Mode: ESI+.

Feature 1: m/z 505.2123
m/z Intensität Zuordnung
102.055 61 C4H8NO2+
116.071 16 C5H10NO2+
129.066 14 C5H9N2O2+
129.102 18
130.050 38 C5H8NO3+
132.102 29 C6H14NO2+
133.061 11 C4H9N2O3+
148.061 9 C5H10NO4+
181.061 32 C8H9N2O3+
197.129 18 C10H17N2O2+
199.072 19 C8H11N2O4+
209.056 14 C9H9N2O4+
217.082 14 C8H13N2O5+
227.066 86 C9H11N2O5+
228.051 12 C9H10NO6+
229.155 13 C11H21N2O3+
243.134 51 C11H19N2O4+
244.094 18 C9H14N3O5+
245.077 38 C9H13N2O6+
249.124 8 C13H17N2O3+
282.109 9 C12H16N3O5+
310.104 56 C13H16N3O6+ (loss of C7H17NO5)
328.114 100 C13H18N3O7+ (loss of C7H15NO4)
338.098 25
356.109 95 C14H18N3O8+ (loss of C6H15NO3)
374.120 11 C14H20N3O9+ (loss of C6H13NO2)
405.177 16
423.188 41
ID: Ion C20H33N4O11+, likely [M+H]+ of C20H32N4O11; structure open. Likely class: Polypeptides. Estimated probability 0.99. Retention 1.3 min.

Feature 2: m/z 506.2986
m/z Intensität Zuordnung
102.055 4 C4H8NO2+
110.071 5 C5H8N3+
116.071 7 C5H10NO2+
120.081 5
126.055 7 C6H8NO2+
127.087 3
129.102 13
155.082 3
167.118 2
169.134 19 C9H17N2O+
171.077 5 C7H11N2O3+
195.113 15 C10H15N2O2+
197.129 24 C10H17N2O2+
213.124 50 C10H17N2O3+
214.127 2
217.083 3
227.067 3
243.135 4
245.077 3
294.182 11 C15H24N3O3+
310.177 100 C15H24N3O4+ (loss of C10H16N2O2)
311.180 9
391.236 3
407.230 61 C20H31N4O5+ (loss of C5H9NO)
408.232 8
420.223 3
420.726 4
506.300 8 C25H40N5O6+ precursor
ID: Ion C25H40N5O6+, likely [M+H]+ of C25H39N5O6; structure open. Likely class: Polypeptides. Estimated probability 0.99. Retention 1.6 min.
Structure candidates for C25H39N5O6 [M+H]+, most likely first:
  CC(C)C(N)C(=O)N1CCCC1C(=O)N1CCCC1C(=O)N1CCCC1C(=O)N1CCCC1C(=O)O (in silico) (0.20)
  something else (0.80)

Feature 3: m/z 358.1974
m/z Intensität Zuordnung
102.055 3
116.071 36 C5H10NO2+
118.086 22 C5H12NO2+
129.066 6 C5H9N2O2+
129.102 7
132.102 51 C6H14NO2+
134.045 15 C4H8NO4+
148.061 5 C5H10NO4+
181.097 38 C9H13N2O2+ (loss of C7H15NO4)
183.149 100 C10H19N2O+ (loss of C6H9NO5)
184.153 7
195.077 7 C9H11N2O3+ (loss of C7H17NO3)
197.129 25 C10H17N2O2+ (loss of C6H11NO4)
199.108 4
209.092 50 C10H13N2O3+ (loss of C6H15NO3)
210.096 3
211.108 3
211.144 36 C11H19N2O2+ (loss of C5H9NO4)
213.087 6 C9H13N2O4+ (loss of C7H15NO2)
215.139 26 C10H19N2O3+ (loss of C6H9NO3)
225.124 3
229.119 4
229.155 9 C11H21N2O3+ (loss of C5H7NO3)
241.082 6 C10H13N2O5+ (loss of C6H15NO)
243.134 4
245.114 10 C10H17N2O5+ (loss of C6H11NO)
261.145 13 C11H21N2O5+ (loss of C5H7NO)
358.198 9 C16H28N3O6+ precursor
ID: Ion C16H28N3O6+, likely [M+H]+ of C16H27N3O6; structure open. Estimated probability 0.99. Retention 1.5 min.

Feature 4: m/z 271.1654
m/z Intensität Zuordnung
112.076 100 C6H10NO+ (loss of C7H13NO3)
112.112 3
113.079 3
116.071 1
123.055 1
128.107 1
131.049 1
174.113 14 C8H16NO3+ (loss of C5H7NO)
197.165 1
211.108 2
225.160 12 C12H21N2O2+ (loss of CH2O2)
228.171 2
253.155 4 C13H21N2O3+ (loss of H2O)
271.165 62 C13H23N2O4+ precursor
ID: Ion C13H23N2O4+, likely [M+H]+ of C13H22N2O4; structure open. Likely class: Carboxylic acids and derivatives. Estimated probability 0.98. Retention 1.5 min.

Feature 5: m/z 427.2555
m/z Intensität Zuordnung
110.071 6 C5H8N3+
116.071 4
120.081 9
126.055 9 C6H8NO2+
129.102 45
130.050 4
136.076 3
147.077 5 C5H11N2O3+
156.077 4 C6H10N3O2+
175.119 4
183.149 92 C10H19N2O+
184.153 5
186.124 3
195.113 5 C10H15N2O2+
211.144 72 C11H19N2O2+
212.148 4
217.119 50 C9H17N2O4+
266.150 4 C13H20N3O3+ (loss of C7H15NO3)
279.146 4 C13H19N4O3+ (loss of C7H16O3)
297.156 5 C13H21N4O4+ (loss of C7H14O2)
308.197 4
312.155 5 C14H22N3O5+ (loss of C6H13NO)
314.171 100 C14H24N3O5+ (loss of C6H11NO)
315.168 6
315.172 6 C18H23N2O3+ (loss of C2H12N2O3)
390.174 3
410.240 4
427.255 16 C20H35N4O6+ precursor
ID: Ion C20H35N4O6+, likely [M+H]+ of C20H34N4O6; structure open. Likely class: Polypeptides. Estimated probability 0.97. Retention 1.4 min.

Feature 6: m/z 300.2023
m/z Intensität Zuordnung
110.071 3
116.071 4
120.081 3
129.066 7
129.102 6
130.065 53
132.102 2
133.086 100 C6H13O3+ (loss of C6H17NO4)
134.089 4
142.086 16
152.071 6 C8H10NO2+ (loss of C4H20O5)
155.045 4
158.118 6 C8H16NO2+ (loss of C4H14O5)
170.060 19
177.112 29
183.113 5
187.087 4
195.123 8 C8H19O5+ (loss of C4H11NO2)
197.129 36
198.132 3
204.124 3
225.124 7
239.082 11
239.149 7 C10H23O6+ (loss of C2H7NO)
242.093 8
283.176 61 C12H27O7+ (loss of NH3)
284.103 89
284.179 4
ID: The ion is C12H30NO7+. Estimated probability 0.97. Retention 1.7 min.

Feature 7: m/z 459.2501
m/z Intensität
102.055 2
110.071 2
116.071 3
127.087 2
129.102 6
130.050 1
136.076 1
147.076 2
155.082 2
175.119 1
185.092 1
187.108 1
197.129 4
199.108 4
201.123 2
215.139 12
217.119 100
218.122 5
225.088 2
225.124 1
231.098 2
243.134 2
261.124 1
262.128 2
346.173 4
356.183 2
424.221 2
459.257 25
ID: Unknown. Retention 1.5 min.

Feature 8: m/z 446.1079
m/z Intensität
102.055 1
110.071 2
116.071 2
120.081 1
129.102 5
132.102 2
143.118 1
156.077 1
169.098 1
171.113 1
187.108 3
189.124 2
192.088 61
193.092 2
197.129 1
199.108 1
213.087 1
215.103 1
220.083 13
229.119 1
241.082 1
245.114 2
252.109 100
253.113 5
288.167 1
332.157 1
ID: Unknown. Retention 1.5 min.

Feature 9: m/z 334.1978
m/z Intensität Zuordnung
101.071 4 C4H9N2O+
110.071 2
120.066 2
120.081 1
129.102 2
142.086 1
142.123 1
143.118 2
187.072 2
187.144 100 C9H19N2O2+ (loss of C5H9NO4)
188.148 5
215.139 27 C10H19N2O3+ (loss of C4H9NO3)
216.143 2
231.098 4 C9H15N2O5+ (loss of C5H13NO)
233.150 4
255.134 3
272.161 2
316.187 15 C14H26N3O5+ (loss of H2O)
317.190 1
ID: Ion C14H28N3O6+, likely [M+H]+ of C14H27N3O6; structure open. Likely class: Polypeptides. Estimated probability 0.96. Retention 1.6 min.
Structure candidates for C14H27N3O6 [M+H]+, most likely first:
  Thr-Leu-Thr, CC(C)CC(NC(=O)C(N)C(C)O)C(=O)NC(C(=O)O)C(C)O (0.19)
  Thr-Ile-Thr, CCC(C)C(NC(=O)C(N)C(C)O)C(=O)NC(C(=O)O)C(C)O (0.11)
  something else (0.70)

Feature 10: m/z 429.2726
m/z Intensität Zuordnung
110.072 16 C5H8N3+
116.071 11 C5H10NO2+
120.081 8
129.102 34
130.086 8 C6H12NO2+
136.076 7 C8H10NO+
147.113 11 C6H15N2O2+
155.082 11 C7H11N2O2+
157.097 7 C7H13N2O2+
169.134 52 C9H17N2O+
183.149 56 C10H19N2O+
184.153 7
186.124 10 C8H16N3O2+
187.108 21 C8H15N2O3+
197.129 100 C10H17N2O2+
211.144 83 C11H19N2O2+
212.148 8
215.139 12 C10H19N2O3+
217.119 6 C9H17N2O4+
229.155 15 C11H21N2O3+
233.150 18 C10H21N2O4+ (loss of C10H16N2O2)
310.213 26 C16H28N3O3+ (loss of C4H9NO3)
312.192 18 C15H26N3O4+ (loss of C5H11NO2)
316.188 7
329.181 12 C14H25N4O5+ (loss of C6H12O)
330.203 80 C15H28N3O5+ (loss of C5H9NO)
331.206 8
429.272 35 C20H37N4O6+ precursor
ID: The ion is C20H37N4O6+. Likely class: Polypeptides. Estimated probability 0.99. Retention 1.6 min.

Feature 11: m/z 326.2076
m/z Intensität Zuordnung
102.055 2
110.071 3
116.071 6 C5H10NO2+
118.086 22 C5H12NO2+
120.081 3
126.055 8 C6H8NO2+
129.102 5
132.102 2
136.076 2
153.139 3
167.118 2
181.097 33 C9H13N2O2+ (loss of C7H15NO2)
181.134 2
182.101 2
183.113 4 C9H15N2O2+ (loss of C7H13NO2)
183.149 19 C10H19N2O+ (loss of C6H9NO3)
195.113 7 C10H15N2O2+ (loss of C6H13NO2)
201.124 2
209.092 28 C10H13N2O3+ (loss of C6H15NO)
209.129 3
210.096 2
211.144 17 C11H19N2O2+ (loss of C5H9NO2)
213.124 44 C10H17N2O3+ (loss of C6H11NO)
214.128 3
215.139 4
229.155 100 C11H21N2O3+ (loss of C5H7NO)
230.159 7
326.208 54 C16H28N3O4+ precursor
ID: Ion C16H28N3O4+, likely [M+H]+ of C16H27N3O4; structure open. Likely class: Polypeptides. Estimated probability 0.98. Retention 1.7 min.
Structure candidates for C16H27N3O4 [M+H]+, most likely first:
  Pro-Pro-Ile, CCC(C)C(NC(=O)C1CCCN1C(=O)C1CCCN1)C(=O)O (0.20)
  Pro-Pro-Leu, CC(C)CC(NC(=O)C1CCCN1C(=O)C1CCCN1)C(=O)O (0.08)
  something else (0.72)

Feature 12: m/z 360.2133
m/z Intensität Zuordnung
102.055 3
118.086 72 C5H12NO2+
119.090 2
120.066 1
129.066 11 C5H9N2O2+
129.102 5
141.066 1
169.134 1
170.118 3
197.128 73 C10H17N2O2+ (loss of C6H13NO4)
198.132 5
213.124 1
215.139 100 C10H19N2O3+ (loss of C6H11NO3)
216.143 6
217.134 1
225.123 15 C11H17N2O3+ (loss of C5H13NO3)
226.127 1
231.170 4 C11H23N2O3+ (loss of C5H7NO3)
243.134 12 C11H19N2O4+ (loss of C5H11NO2)
ID: Ion C16H30N3O6+, likely [M+H]+ of C16H29N3O6; structure open. Estimated probability 1.00. Retention 1.7 min.
Structure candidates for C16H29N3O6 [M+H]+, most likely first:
  Glu-Leu-Val, CC(C)CC(NC(=O)C(N)CCC(=O)O)C(=O)NC(C(=O)O)C(C)C (0.20)
  Glu-Ile-Val, CCC(C)C(NC(=O)C(N)CCC(=O)O)C(=O)NC(C(=O)O)C(C)C (0.07)
  something else (0.73)

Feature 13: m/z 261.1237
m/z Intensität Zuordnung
107.049 9 C7H7O+ (loss of C7H10N2O2)
113.071 1 C5H9N2O+ (loss of C9H8O2)
115.087 1
119.049 1 C8H7O+ (loss of C6H10N2O2)
120.066 1
120.081 1
129.102 1
136.076 43 C8H10NO+ (loss of C6H7NO2)
137.079 2
147.044 4 C9H7O2+ (loss of C5H10N2O)
153.066 1
154.074 2
155.082 10 C7H11N2O2+ (loss of C7H6O)
188.107 2 C12H14NO+ (loss of C2H3NO2)
197.129 4
216.102 1
233.129 14 C13H17N2O2+ (loss of CO)
234.132 1
261.124 100 C14H17N2O3+ precursor
ID: Formula C14H16N2O3, ion [M+H]+. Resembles cyclo(tyrosyl-prolyl) (O=C1C(Cc2ccc(O)cc2)N=C(O)C2CCCN12) but not peak for peak; possibly an isomer. (Carboxylic acids and derivatives). Retention 1.5 min.

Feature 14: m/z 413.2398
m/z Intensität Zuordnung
110.072 3 C5H8N3+
118.086 2
126.055 12 C6H8NO2+
129.102 5
155.082 3 C7H11N2O2+
167.118 4 C9H15N2O+
171.113 7 C8H15N2O2+
173.129 3 C8H17N2O2+
175.119 3 C6H15N4O2+
181.097 2
183.149 3 C10H19N2O+
195.113 11 C10H15N2O2+
199.108 29 C9H15N2O3+
201.123 7 C9H17N2O3+
211.144 4 C11H19N2O2+
213.123 2
217.118 3 C9H17N2O4+ (loss of C10H16N2O2)
219.134 24 C9H19N2O4+ (loss of C10H14N2O2)
252.134 2
296.161 10 C14H22N3O4+ (loss of C5H11NO2)
298.177 6 C14H24N3O4+ (loss of C5H9NO2)
314.171 21 C14H24N3O5+ (loss of C5H9NO)
315.175 2
316.187 63 C14H26N3O5+ (loss of C5H7NO)
317.190 6
369.214 2
395.229 8 C19H31N4O5+ (loss of H2O)
413.239 100 C19H33N4O6+ precursor
ID: Ion C19H33N4O6+, likely [M+H]+ of C19H32N4O6; structure open. Likely class: Polypeptides. Estimated probability 1.00. Retention 1.4 min.
Structure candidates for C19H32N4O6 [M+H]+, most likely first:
  CC(C)C(NC(=O)C(NC(=O)C1CCCN1C(=O)C1CCCN1)C(C)O)C(=O)O (in silico) (0.20)
  something else (0.80)

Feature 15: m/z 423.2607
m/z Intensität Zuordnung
102.055 4 C4H8NO2+
110.071 10 C5H8N3+
116.071 15 C5H10NO2+
120.081 7
126.055 8 C6H8NO2+
129.066 7 C5H9N2O2+
129.102 28
130.050 4
130.086 3
136.076 8 C8H10NO+
156.077 4
159.077 8 C6H11N2O3+
182.082 5 C9H12NO3+
183.149 74 C10H19N2O+
184.153 5
187.072 3
195.113 9 C10H15N2O2+
197.129 3
201.124 9 C9H17N2O3+
211.144 71 C11H19N2O2+
212.148 4
213.124 100 C10H17N2O3+
214.127 7
229.155 5 C11H21N2O3+ (loss of C10H14N2O2)
308.197 11 C16H26N3O3+ (loss of C5H9NO2)
310.176 87 C15H24N3O4+ (loss of C6H11NO)
311.180 13
423.261 16 C21H35N4O5+ precursor
ID: Ion C21H35N4O5+, likely [M+H]+ of C21H34N4O5; structure open. Likely class: Polypeptides. Estimated probability 0.94. Retention 1.6 min.
Structure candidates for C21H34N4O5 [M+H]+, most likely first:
  CC(C)CC(N)C(=O)N1CCCC1C(=O)N1CCCC1C(=O)N1CCCC1C(=O)O (in silico) (0.12)
  CCC(C)C(N)C(=O)N1CCCC1C(=O)N1CCCC1C(=O)N1CCCC1C(=O)O (in silico) (0.09)
  something else (0.79)

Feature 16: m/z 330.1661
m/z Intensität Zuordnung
106.050 100 C3H8NO3+
107.053 2
110.071 4
112.076 2
116.071 5 C5H10NO2+
120.081 3
129.066 7 C5H9N2O2+
129.102 7
130.050 2
132.102 3
136.076 2
141.066 8 C6H9N2O2+ (loss of C8H15NO4)
171.113 9 C8H15N2O2+ (loss of C6H9NO4)
183.149 14 C10H19N2O+ (loss of C4H5NO5)
197.129 96 C10H17N2O2+ (loss of C4H7NO4)
198.132 4
199.108 9 C9H15N2O3+ (loss of C5H9NO3)
201.123 6 C9H17N2O3+ (loss of C5H7NO3)
211.144 7 C11H19N2O2+ (loss of C3H5NO4)
212.092 2
215.140 3
217.119 5 C9H17N2O4+ (loss of C5H7NO2)
219.134 2
225.124 17 C11H17N2O3+ (loss of C3H7NO3)
229.155 29 C11H21N2O3+ (loss of C3H3NO3)
271.165 5 C13H23N2O4+ (loss of CHNO2)
312.156 17 C14H22N3O5+ (loss of H2O)
312.192 3
ID: Ion C14H24N3O6+, likely [M+H]+ of C14H23N3O6; structure open. Estimated probability 0.88. Retention 1.4 min.

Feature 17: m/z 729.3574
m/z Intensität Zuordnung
124.087 43 C6H10N3+
129.102 7
136.076 6 C8H10NO+
209.103 8 C9H13N4O2+
227.114 96 C9H15N4O3+
228.118 8
233.129 8 C13H17N2O2+
235.119 6 C11H15N4O2+
242.129 12 C14H16N3O+
261.123 9 C14H17N2O3+
263.114 10 C12H15N4O3+
270.124 8 C15H16N3O2+
281.125 20 C12H17N4O4+
315.146 6 C16H19N4O3+
321.119 7
338.147 16 C14H20N5O5+
340.187 7
356.157 42
356.195 5
469.241 9 C20H33N6O7+
491.262 8
503.249 11
566.294 18 C25H40N7O8+ (loss of C9H9NO2)
626.330 18 C31H44N7O7+ (loss of C3H5NO3)
654.326 30 C32H44N7O8+ (loss of C2H5NO2)
655.328 5
711.347 7 C34H47N8O9+ (loss of H2O)
729.356 100 C34H49N8O10+ precursor
ID: Ion C34H49N8O10+, likely [M+H]+ of C34H48N8O10; structure open. Likely class: Polypeptides. Estimated probability 0.98. Retention 1.6 min.

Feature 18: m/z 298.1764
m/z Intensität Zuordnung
100.076 3
110.071 2
120.081 1
129.102 1
167.082 1
167.154 100 C10H19N2+ (loss of C4H5NO4)
168.158 5
173.129 2
195.149 85 C11H19N2O+ (loss of C3H5NO3)
196.153 6
201.123 34 C9H17N2O3+ (loss of C5H7NO)
202.127 2
211.144 4
223.144 68 C12H19N2O2+ (loss of C2H5NO2)
224.148 6
280.166 1
298.176 70 C14H24N3O4+ precursor
ID: Best ion formula, uncertain: C14H24N3O4+. Estimated probability 0.52. Retention 1.5 min.

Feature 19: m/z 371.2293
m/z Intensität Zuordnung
110.071 2
127.087 31 C6H11N2O+
129.102 100
130.106 3
132.102 5 C6H14NO2+
139.087 4 C7H11N2O+
155.082 61 C7H11N2O2+
156.085 3
195.113 4
197.129 3
197.165 2
217.155 3
222.124 28 C11H16N3O2+ (loss of C6H15NO3)
223.108 9 C11H15N2O3+ (loss of C6H16N2O2)
223.127 2
226.155 14 C11H20N3O2+ (loss of C6H11NO3)
240.134 100 C11H18N3O3+ (loss of C6H13NO2)
241.138 6
254.150 20 C12H20N3O3+ (loss of C5H11NO2)
258.145 28 C11H20N3O4+ (loss of C6H11NO)
260.197 3
270.181 3
314.208 2
325.224 4
335.208 4
353.219 7 C17H29N4O4+ (loss of H2O)
354.203 2
371.229 56 C17H31N4O5+ precursor
ID: The ion is C17H31N4O5+. Likely class: Polypeptides. Estimated probability 0.98. Retention 1.6 min.

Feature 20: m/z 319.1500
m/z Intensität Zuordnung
102.055 12 C4H8NO2+
110.071 2
120.081 2
129.102 3
130.050 21 C5H8NO3+ (loss of C8H15NO4)
143.045 2
144.081 2
144.102 100 C7H14NO2+ (loss of C6H9NO5)
145.105 4
148.061 88 C5H10NO4+ (loss of C8H13NO3)
149.064 3
156.081 1
158.097 32 C11H12N+ (loss of C2H11NO7)
159.100 7
161.056 2
168.081 3
170.097 2
172.097 14 C8H14NO3+ (loss of C5H9NO4)
184.076 3
185.108 6 C12H13N2+ (loss of CH10O7)
186.111 2
187.123 1
196.076 2
215.139 1
221.092 1
275.102 1
301.119 4
302.122 2
ID: Ion C13H23N2O7+, likely [M+H]+ of C13H22N2O7; structure open. Likely class: Carboxylic acids and derivatives. Estimated probability 0.95. Retention 1.4 min.
Structure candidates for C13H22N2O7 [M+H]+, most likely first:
  CC(O)C(=O)NC(C(=O)NC(CCC(=O)O)C(=O)O)C(C)C (in silico) (0.15)
  something else (0.85)

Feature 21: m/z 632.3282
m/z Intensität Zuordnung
101.071 8 C4H9N2O+
129.102 11
145.061 5 C5H9N2O3+
172.072 5 C6H10N3O3+
173.056 9 C6H9N2O4+
185.165 5 C10H21N2O+
186.087 6 C7H12N3O3+
190.082 16 C6H12N3O4+
200.140 4 C9H18N3O2+
213.160 7 C11H21N2O2+
228.135 7 C10H18N3O3+
246.145 4 C10H20N3O4+
273.120 6 C10H17N4O5+
283.104 24 C11H15N4O5+
301.115 100 C11H17N4O6+
302.118 6
337.151 6 C15H21N4O5+
354.178 9 C15H24N5O5+
355.162 16 C15H23N4O6+
369.178 7 C16H25N4O6+
372.189 25 C15H26N5O6+
382.172 9
383.156 23
400.183 64
401.186 5
468.246 14
485.273 16
513.267 9 C22H37N6O8+ (loss of C4H9NO3)
ID: Ion C26H46N7O11+, likely [M+H]+ of C26H45N7O11; structure open. Estimated probability 0.91. Retention 1.6 min.

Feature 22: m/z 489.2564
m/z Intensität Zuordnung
102.055 8 C4H8NO2+
110.071 8 C5H8N3+
116.071 8 C5H10NO2+
129.066 4 C5H9N2O2+
129.102 20
130.050 11 C5H8NO3+
148.061 68 C5H10NO4+
183.113 14 C9H15N2O2+
197.129 16 C10H17N2O2+
201.124 29 C9H17N2O3+
211.108 12 C10H15N2O3+
213.124 12 C10H17N2O3+
215.139 55 C10H19N2O3+
225.124 15 C11H17N2O3+
229.119 60 C10H17N2O4+
229.155 9 C11H21N2O3+
230.123 5
243.134 62 C11H19N2O4+
245.113 5 C10H17N2O5+
247.129 100 C10H19N2O5+
248.133 6
261.145 60 C11H21N2O5+
262.148 8
296.197 13 C15H26N3O3+ (loss of C6H11NO6)
324.192 15 C16H26N3O4+ (loss of C5H11NO5)
342.203 8 C16H28N3O5+ (loss of C5H9NO4)
375.160 6
489.262 5
ID: Ion C21H37N4O9+, likely [M+H]+ of C21H36N4O9; structure open. Likely class: Polypeptides. Estimated probability 0.98. Retention 1.4 min.

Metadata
Species: Variovorax sp. OV700
Instrument: Q Exactive
Preparation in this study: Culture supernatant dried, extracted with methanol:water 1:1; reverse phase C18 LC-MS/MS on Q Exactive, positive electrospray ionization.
Strain: Variovorax sp. OV700
Medium: R2A
Method: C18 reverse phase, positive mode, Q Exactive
Material: culture supernatant
Extract: methanol-water (1:1)
Title: Populus trees 153 microbial isolates
Tags: Populus tree, Plant-microbiome
Repository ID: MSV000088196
